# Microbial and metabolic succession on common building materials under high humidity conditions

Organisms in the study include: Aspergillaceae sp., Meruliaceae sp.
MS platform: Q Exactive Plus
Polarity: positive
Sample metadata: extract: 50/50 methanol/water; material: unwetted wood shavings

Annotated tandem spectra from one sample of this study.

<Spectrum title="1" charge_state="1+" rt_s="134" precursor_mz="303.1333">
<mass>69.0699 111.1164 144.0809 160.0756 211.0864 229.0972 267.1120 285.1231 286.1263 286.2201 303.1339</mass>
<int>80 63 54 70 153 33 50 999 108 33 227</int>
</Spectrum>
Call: Ion C16H19N2O4+, likely [M+H]+ of C16H18N2O4; structure open.

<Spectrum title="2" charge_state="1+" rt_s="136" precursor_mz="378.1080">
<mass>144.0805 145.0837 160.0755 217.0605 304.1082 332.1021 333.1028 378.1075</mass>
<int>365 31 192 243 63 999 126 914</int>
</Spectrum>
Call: Ion C20H16N3O5+, likely [M+H]+ of C20H15N3O5; structure open.

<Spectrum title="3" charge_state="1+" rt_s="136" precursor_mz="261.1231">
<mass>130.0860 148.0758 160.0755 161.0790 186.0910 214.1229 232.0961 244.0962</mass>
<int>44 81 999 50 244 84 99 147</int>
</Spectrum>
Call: Peaks explained: 244.0962 C14H14NO3+, 232.0961 C13H14NO3+, 186.0910 C12H12NO+, 160.0755 C10H10NO+, 148.0758 C9H10NO+, 130.0860 C6H12NO2+. Ion formula C14H17N2O3+; adduct and structure open. Class: Indoles and derivatives.
